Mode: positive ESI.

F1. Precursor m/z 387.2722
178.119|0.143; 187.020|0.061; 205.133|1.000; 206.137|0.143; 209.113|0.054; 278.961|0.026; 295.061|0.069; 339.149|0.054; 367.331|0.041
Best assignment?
The ion is C20H36N4NaO2+. Estimated probability 0.98. Retention time: 217 s.
Annotated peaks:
- 205.133 C12H17N2O+
- 178.119 C9H17NNaO+

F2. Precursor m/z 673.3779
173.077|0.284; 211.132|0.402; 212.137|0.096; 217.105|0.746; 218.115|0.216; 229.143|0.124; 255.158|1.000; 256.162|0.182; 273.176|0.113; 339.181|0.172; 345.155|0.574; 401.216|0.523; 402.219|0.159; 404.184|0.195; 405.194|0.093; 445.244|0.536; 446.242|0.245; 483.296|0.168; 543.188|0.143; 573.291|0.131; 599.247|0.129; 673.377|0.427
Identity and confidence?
The ion is C34H57O13+. Another ion of the same compound would help confirm this. Estimated probability 0.95. Retention time: 428 s.
Annotated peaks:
- 673.377 C34H57O13+ (precursor)
- 573.291 C28H45O12+
- 483.296 C26H43O8+
- 445.244 C22H37O9+
- 405.194 C15H33O12+
- 401.216 C20H33O8+
- 345.155 C16H25O8+
- 339.181 C18H27O6+
- 255.158 C14H23O4+
- 229.143 C12H21O4+
- 211.132 C12H19O3+

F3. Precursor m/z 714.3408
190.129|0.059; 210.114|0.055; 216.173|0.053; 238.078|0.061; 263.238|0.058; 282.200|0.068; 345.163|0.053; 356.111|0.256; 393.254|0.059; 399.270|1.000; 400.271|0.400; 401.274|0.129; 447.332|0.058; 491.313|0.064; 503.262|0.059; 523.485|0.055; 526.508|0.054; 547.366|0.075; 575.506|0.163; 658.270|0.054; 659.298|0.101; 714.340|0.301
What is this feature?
Formula only (level 4): C38H44FN7O6, [M+H]+. Retention time: 593 s.
Annotated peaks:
- 714.340 C38H45FN7O6+ (precursor)
- 659.298 C35H40FN6O6+ (C3H5N lost)
- 345.163 C27H21+
- 263.238 C15H32FO2+
- 190.129 C6H16N5O2+

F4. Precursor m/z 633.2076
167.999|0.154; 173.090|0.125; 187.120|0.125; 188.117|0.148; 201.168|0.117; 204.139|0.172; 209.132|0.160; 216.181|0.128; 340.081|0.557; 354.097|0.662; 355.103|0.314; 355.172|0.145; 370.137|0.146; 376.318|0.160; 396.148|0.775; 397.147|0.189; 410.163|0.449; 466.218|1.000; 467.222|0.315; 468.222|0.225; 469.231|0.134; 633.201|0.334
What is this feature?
C32H31F2N6O4S+ fits the precursor and fragments; [M+H]+ of C32H30F2N6O4S. Structure not assigned. Retention time: 655 s.
Annotated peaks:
- 633.201 C32H31F2N6O4S+ (precursor)
- 204.139 C10H19FNO2+
- 187.120 C7H15N4O2+

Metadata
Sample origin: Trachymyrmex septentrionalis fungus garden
MS platform: maXis
Study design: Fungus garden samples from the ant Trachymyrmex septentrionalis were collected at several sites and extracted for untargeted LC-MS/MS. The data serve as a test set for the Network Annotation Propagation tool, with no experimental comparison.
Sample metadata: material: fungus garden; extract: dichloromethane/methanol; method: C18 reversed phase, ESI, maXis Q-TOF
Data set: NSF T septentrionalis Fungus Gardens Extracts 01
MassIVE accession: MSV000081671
